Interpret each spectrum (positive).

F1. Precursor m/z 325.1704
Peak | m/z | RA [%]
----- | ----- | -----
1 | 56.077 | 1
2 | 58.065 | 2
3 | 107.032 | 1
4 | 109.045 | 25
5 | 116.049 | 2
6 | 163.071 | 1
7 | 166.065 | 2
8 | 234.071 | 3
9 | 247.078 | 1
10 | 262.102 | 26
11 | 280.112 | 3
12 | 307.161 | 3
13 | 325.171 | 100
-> C20H21FN2O, seen as [M+H]+. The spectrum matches Citalopram, CN(C)CCCC1(c2ccc(F)cc2)OCc2cc(C#N)ccc21 (MSI level 2). Class: Benzene and substituted derivatives. Retention time: 11.8 min.
Peaks: 58.065 C3H8N+ dimethyliminium | 109.045 C7H6F+ fluorobenzyl | 116.049 C8H6N+ | 166.065 C12H8N+ | 262.102 C18H13FN+ | 280.112 C18H15FNO+ | 307.161 C20H20FN2+ | 325.171 C20H22FN2O+ (precursor)

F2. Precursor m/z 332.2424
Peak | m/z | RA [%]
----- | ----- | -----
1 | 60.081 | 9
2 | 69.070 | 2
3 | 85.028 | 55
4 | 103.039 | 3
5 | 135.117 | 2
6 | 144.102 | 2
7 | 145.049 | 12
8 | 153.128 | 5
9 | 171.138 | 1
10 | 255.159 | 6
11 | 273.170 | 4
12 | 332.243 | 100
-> CAR 10:0;O, C17H33NO5, [M+H]+; acylcarnitine by its class-specific fragments. Only the carbons, unsaturation and extra oxygens of the chain are known. Retention time: 11.9 min.
Peaks: 60.081 C3H10N+ | 85.028 C4H5O2+ | 103.039 C4H7O3+ | 145.049 C6H9O4+ | 153.128 C10H17O+ | 255.159 C14H23O4+ | 273.170 C14H25O5+ | 332.243 C17H34NO5+ (precursor)

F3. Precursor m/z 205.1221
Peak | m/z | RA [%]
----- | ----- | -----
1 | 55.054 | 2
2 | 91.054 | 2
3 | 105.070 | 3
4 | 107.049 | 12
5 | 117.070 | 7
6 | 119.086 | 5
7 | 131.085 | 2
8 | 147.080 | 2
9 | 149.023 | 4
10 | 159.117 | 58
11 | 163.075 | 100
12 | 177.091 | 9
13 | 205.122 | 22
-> The ion is C13H17O2+. Class: Phenylpropanoic acids. Retention time: 12.1 min.
Peaks: 107.049 C7H7O+ | 117.070 C9H9+ | 119.086 C9H11+ | 159.117 C12H15+ | 163.075 C10H11O2+ | 177.091 C11H13O2+ | 205.122 C13H17O2+ (precursor)

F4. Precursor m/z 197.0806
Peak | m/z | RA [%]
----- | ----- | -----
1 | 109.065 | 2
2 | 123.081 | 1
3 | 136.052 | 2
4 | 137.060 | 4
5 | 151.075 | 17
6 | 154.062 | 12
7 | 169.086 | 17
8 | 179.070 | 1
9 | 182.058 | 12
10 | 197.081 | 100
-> C10H13O4+; most likely C10H12O4 as [M+H]+. No structure assigned. Retention time: 12.1 min.
Ranked candidates for C10H12O4 [M+H]+: 0.07 2,6-dimethoxy-3,5-dimethylcyclohexa-2,5-diene-1,4-dione, COC1=C(C)C(=O)C(C)=C(OC)C1=O | 0.05 Aurantiogliocladin, COC1=C(OC)C(=O)C(C)=C(C)C1=O | 0.04 4,5-dimethoxy-3,6-dimethylcyclohexa-3,5-diene-1,2-dione, COC1=C(C)C(=O)C(=O)C(C)=C1OC | 0.84 none of these
Peaks: 109.065 C7H9O+ | 123.081 C8H11O+ | 136.052 C8H8O2+• | 137.060 C8H9O2+ | 151.075 C9H11O2+ | 154.062 C8H10O3+• | 169.086 C9H13O3+ | 179.070 C10H11O3+ | 182.058 C9H10O4+• | 197.081 C10H13O4+ (precursor)

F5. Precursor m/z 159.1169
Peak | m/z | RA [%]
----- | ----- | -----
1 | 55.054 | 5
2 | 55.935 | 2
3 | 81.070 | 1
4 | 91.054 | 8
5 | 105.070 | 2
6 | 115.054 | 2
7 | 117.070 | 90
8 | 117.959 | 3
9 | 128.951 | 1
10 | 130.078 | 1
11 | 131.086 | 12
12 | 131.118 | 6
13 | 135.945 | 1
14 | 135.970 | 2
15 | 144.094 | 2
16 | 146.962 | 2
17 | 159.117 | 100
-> The ion is C12H15+. May be an in-source fragment. Retention time: 12.1 min.
Peaks: 55.054 C4H7+ | 91.054 C7H7+ | 117.070 C9H9+ | 131.086 C10H11+ | 159.117 C12H15+ (precursor)

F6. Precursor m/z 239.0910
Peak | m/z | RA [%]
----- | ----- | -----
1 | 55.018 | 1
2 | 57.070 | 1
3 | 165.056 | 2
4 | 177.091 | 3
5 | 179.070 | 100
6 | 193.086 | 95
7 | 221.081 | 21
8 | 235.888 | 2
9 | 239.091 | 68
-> The ion is C12H15O5+. May be an in-source fragment. Retention time: 12.2 min.
Peaks: 179.070 C10H11O3+ | 193.086 C11H13O3+ | 221.081 C12H13O4+ | 239.091 C12H15O5+ (precursor)

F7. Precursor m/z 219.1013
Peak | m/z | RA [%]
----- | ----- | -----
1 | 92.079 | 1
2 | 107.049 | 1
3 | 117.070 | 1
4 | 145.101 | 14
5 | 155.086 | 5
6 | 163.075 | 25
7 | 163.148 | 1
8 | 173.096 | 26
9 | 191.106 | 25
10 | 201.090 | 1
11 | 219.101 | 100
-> The ion is C13H15O3+. Retention time: 12.2 min.
Ranked candidates for C13H16O4 [M+H-H2O]+: 0.30 Ibuprofen carboxy acid, CC(Cc1ccc(C(C)C(=O)O)cc1)C(=O)O | 0.70 none of these
Peaks: 145.101 C11H13+ | 155.086 C12H11+ | 163.075 C10H11O2+ | 173.096 C12H13O+ | 191.106 C12H15O2+ | 219.101 C13H15O3+ (precursor)

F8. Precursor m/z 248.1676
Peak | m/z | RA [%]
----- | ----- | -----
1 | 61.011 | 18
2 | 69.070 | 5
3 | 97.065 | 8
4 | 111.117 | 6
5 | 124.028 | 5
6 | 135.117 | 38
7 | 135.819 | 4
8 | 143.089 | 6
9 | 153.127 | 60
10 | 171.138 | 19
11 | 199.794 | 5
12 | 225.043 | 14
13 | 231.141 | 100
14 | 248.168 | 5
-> Best ion formula, uncertain: C12H26NO2S+. Retention time: 12.2 min.
Peaks: 61.011 C2H5S+ | 69.070 C5H9+ | 97.065 C6H9O+ | 111.117 C8H15+ | 135.117 C10H15+ | 143.089 C8H15S+ | 153.127 C10H17O+ | 171.138 C10H19O2+ | 231.141 C12H23O2S+ | 248.168 C12H26NO2S+ (precursor)

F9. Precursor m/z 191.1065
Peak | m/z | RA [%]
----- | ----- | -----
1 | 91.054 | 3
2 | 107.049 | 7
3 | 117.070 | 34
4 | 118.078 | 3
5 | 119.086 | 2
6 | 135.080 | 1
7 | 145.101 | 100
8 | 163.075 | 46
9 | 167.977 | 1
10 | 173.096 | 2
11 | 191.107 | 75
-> The ion is C12H15O2+. May be an in-source fragment. Retention time: 12.2 min.
Peaks: 107.049 C7H7O+ | 117.070 C9H9+ | 145.101 C11H13+ | 163.075 C10H11O2+ | 191.107 C12H15O2+ (precursor)

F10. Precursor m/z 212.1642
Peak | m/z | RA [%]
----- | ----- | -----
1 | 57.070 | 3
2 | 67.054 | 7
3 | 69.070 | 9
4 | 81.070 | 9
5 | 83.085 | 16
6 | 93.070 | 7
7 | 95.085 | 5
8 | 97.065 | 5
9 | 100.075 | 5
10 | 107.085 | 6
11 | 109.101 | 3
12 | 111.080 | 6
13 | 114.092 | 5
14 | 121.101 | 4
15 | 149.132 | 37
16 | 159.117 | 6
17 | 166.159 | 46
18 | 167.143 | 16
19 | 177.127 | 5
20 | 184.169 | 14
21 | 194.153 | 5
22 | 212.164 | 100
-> The ion is C12H22NO2+. Retention time: 12.2 min.
Ranked candidates: 0.16 azacyclotridecane-2,13-dione, O=C1CCCCCCCCCCC(=O)N1 as [M+H]+ | 0.09 12-amino-12-oxododecanoic acid, NC(=O)CCCCCCCCCCC(=O)O as [M+H-H2O]+ (in silico) | 0.75 none of these
Peaks: 57.070 C4H9+ | 67.054 C5H7+ | 69.070 C5H9+ | 81.070 C6H9+ | 83.085 C6H11+ | 93.070 C7H9+ | 95.085 C7H11+ | 97.065 C6H9O+ | 100.075 C5H10NO+ | 107.085 C8H11+ | 109.101 C8H13+ | 111.080 C7H11O+ | 114.092 C6H12NO+ | 121.101 C9H13+ | 149.132 C11H17+ | 159.117 C12H15+ | 166.159 C11H20N+ | 167.143 C11H19O+ | 177.127 C12H17O+ | 184.169 C11H22NO+ | 194.153 C12H20NO+ | 212.164 C12H22NO2+ (precursor)

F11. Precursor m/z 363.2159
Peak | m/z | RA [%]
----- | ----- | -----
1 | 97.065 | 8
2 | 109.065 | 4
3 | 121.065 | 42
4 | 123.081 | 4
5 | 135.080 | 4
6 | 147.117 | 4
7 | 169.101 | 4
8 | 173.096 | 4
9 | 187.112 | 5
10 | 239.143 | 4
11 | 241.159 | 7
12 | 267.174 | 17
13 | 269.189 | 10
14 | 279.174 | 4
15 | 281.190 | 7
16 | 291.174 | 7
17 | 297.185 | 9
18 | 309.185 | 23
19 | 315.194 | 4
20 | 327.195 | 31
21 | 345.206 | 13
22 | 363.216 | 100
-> [M+H]+ of Hydrocortisone (C21H30O5); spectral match. CC12CCC(=O)C=C1CCC1C2C(O)CC2(C)C1CCC2(O)C(=O)CO. Retention time: 12.2 min.
Peaks: 97.065 C6H9O+ | 109.065 C7H9O+ | 121.065 C8H9O+ | 123.081 C8H11O+ | 135.080 C9H11O+ | 147.117 C11H15+ | 169.101 C13H13+ | 173.096 C12H13O+ | 187.112 C13H15O+ | 241.159 C17H21O+ | 267.174 C19H23O+ | 269.189 C19H25O+ | 279.174 C20H23O+ | 281.190 C20H25O+ | 291.174 C21H23O+ | 297.185 C20H25O2+ | 309.185 C21H25O2+ | 315.194 C20H27O3+ | 327.195 C21H27O3+ | 345.206 C21H29O4+ | 363.216 C21H31O5+ (precursor)

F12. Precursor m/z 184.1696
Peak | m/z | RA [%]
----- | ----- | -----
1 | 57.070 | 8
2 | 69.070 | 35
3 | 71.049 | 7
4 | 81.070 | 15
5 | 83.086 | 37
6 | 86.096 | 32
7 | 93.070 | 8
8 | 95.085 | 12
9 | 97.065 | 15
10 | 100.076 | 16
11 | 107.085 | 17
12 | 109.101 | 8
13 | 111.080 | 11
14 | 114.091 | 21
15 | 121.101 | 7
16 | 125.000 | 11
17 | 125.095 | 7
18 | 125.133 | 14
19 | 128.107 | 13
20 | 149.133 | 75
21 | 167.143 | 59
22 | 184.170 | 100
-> The ion is C11H22NO+. Retention time: 12.2 min.
Peaks: 57.070 C4H9+ | 69.070 C5H9+ | 71.049 C4H7O+ | 81.070 C6H9+ | 83.086 C6H11+ | 86.096 C5H12N+ | 93.070 C7H9+ | 95.085 C7H11+ | 97.065 C6H9O+ | 100.076 C5H10NO+ | 107.085 C8H11+ | 109.101 C8H13+ | 111.080 C7H11O+ | 114.091 C6H12NO+ | 121.101 C9H13+ | 125.095 C8H13O+ | 125.133 C9H17+ | 128.107 C7H14NO+ | 149.133 C11H17+ | 167.143 C11H19O+ | 184.170 C11H22NO+ (precursor)

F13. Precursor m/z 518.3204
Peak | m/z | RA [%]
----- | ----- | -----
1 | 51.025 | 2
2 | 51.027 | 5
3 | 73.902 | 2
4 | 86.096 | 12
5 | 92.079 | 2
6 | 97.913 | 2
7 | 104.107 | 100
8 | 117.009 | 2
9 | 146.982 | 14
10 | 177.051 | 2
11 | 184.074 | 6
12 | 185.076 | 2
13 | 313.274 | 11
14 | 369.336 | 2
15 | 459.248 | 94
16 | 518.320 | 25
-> [M+Na]+ of LPC 16:0, C24H50NO7P; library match, given at the level the spectrum supports. Retention time: 12.3 min.
Peaks: 86.096 C5H12N+ | 104.107 C5H14NO+ | 146.982 C2H5NaO4P+ | 313.274 C19H37O3+ | 459.248 C21H41NaO7P+ | 518.320 C24H50NNaO7P+ (precursor)

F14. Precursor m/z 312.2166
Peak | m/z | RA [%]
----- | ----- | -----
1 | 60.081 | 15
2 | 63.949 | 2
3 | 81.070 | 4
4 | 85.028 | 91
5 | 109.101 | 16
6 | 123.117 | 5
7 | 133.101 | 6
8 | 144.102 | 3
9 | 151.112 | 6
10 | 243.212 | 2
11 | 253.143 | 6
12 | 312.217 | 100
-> CAR 10:2, C17H29NO4, [M+H]+; acylcarnitine by its class-specific fragments. Retention time: 12.3 min.
Peaks: 60.081 C3H10N+ | 81.070 C6H9+ | 85.028 C4H5O2+ | 109.101 C8H13+ | 123.117 C9H15+ | 133.101 C10H13+ | 151.112 C10H15O+ | 253.143 C14H21O4+ | 312.217 C17H30NO4+ (precursor)

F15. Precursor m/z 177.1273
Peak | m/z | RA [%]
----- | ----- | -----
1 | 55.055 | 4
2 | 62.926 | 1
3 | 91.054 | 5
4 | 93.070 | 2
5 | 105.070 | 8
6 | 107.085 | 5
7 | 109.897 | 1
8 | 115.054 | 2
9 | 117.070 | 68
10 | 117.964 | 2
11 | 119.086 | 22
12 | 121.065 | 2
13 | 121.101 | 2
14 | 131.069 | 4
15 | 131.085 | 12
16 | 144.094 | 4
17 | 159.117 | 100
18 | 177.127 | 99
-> The ion is C12H17O+. Retention time: 12.3 min.
Peaks: 91.054 C7H7+ | 105.070 C8H9+ | 107.085 C8H11+ | 117.070 C9H9+ | 119.086 C9H11+ | 131.085 C10H11+ | 159.117 C12H15+ | 177.127 C12H17O+ (precursor)

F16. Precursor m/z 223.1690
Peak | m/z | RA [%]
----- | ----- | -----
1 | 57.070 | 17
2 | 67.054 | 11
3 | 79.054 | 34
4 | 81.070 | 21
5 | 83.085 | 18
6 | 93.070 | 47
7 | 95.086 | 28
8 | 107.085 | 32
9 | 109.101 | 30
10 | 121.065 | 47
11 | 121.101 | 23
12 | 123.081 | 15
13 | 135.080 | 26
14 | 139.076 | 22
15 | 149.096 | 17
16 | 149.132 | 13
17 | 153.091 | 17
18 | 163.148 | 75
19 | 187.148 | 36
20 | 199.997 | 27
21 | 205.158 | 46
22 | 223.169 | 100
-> The ion is C14H23O2+. Retention time: 12.3 min.
Peaks: 57.070 C4H9+ | 67.054 C5H7+ | 79.054 C6H7+ | 81.070 C6H9+ | 83.085 C6H11+ | 93.070 C7H9+ | 95.086 C7H11+ | 107.085 C8H11+ | 109.101 C8H13+ | 121.065 C8H9O+ | 121.101 C9H13+ | 123.081 C8H11O+ | 135.080 C9H11O+ | 139.076 C8H11O2+ | 149.096 C10H13O+ | 149.132 C11H17+ | 153.091 C9H13O2+ | 163.148 C12H19+ | 187.148 C14H19+ | 205.158 C14H21O+ | 223.169 C14H23O2+ (precursor)

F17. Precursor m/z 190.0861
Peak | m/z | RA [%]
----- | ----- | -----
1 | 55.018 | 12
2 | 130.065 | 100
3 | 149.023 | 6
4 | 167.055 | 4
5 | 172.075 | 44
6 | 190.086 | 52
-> C11H12NO2+; most likely C11H11NO2 as [M+H]+. No structure assigned. Class: Indoles and derivatives. Retention time: 12.3 min.
Ranked candidates for C11H11NO2 [M+H]+: 0.44 Indole-3-propionic acid, O=C(O)CCc1c[nH]c2ccccc12 | 0.56 none of these
Peaks: 55.018 C3H3O+ | 130.065 C9H8N+ | 172.075 C11H10NO+ | 190.086 C11H12NO2+ (precursor)

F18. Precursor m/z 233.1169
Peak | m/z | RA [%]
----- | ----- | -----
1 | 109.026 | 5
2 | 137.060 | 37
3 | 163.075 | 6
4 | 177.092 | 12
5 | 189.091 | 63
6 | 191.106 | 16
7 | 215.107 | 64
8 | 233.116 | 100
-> The ion is C14H17O3+. Retention time: 12.4 min.
Ranked candidates for C14H18O4 [M+H-H2O]+: 0.15 delta-CEHC, Cc1cc(O)cc2c1OC(C)(CCC(=O)O)CC2 | 0.85 none of these
Peaks: 137.060 C8H9O2+ | 163.075 C10H11O2+ | 177.092 C11H13O2+ | 189.091 C12H13O2+ | 191.106 C12H15O2+ | 215.107 C14H15O2+ | 233.116 C14H17O3+ (precursor)

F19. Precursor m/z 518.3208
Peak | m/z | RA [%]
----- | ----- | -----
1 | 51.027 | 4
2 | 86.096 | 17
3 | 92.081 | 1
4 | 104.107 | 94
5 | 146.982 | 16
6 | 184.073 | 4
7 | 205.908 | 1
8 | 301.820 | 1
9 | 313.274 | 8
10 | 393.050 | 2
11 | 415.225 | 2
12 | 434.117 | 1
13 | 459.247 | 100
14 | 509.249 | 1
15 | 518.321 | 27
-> Lipid LPC 16:0 (C24H50NO7P, [M+Na]+), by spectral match. (lysophosphatidylcholine). Retention time: 12.6 min.
Peaks: 86.096 C5H12N+ | 104.107 C5H14NO+ | 146.982 C2H5NaO4P+ | 313.274 C19H37O3+ | 459.247 C21H41NaO7P+ | 518.321 C24H50NNaO7P+ (precursor)

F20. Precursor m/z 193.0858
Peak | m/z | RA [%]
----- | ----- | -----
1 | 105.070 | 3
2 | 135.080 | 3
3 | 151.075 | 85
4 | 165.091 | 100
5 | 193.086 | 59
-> The ion is C11H13O3+. Class: Phenylpropanoic acids. Retention time: 12.7 min.
Peaks: 151.075 C9H11O2+ | 165.091 C10H13O2+ | 193.086 C11H13O3+ (precursor)

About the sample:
Organism: Homo sapiens
Method: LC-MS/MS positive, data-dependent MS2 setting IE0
Material: plasma (reference material SRM 1950)
Data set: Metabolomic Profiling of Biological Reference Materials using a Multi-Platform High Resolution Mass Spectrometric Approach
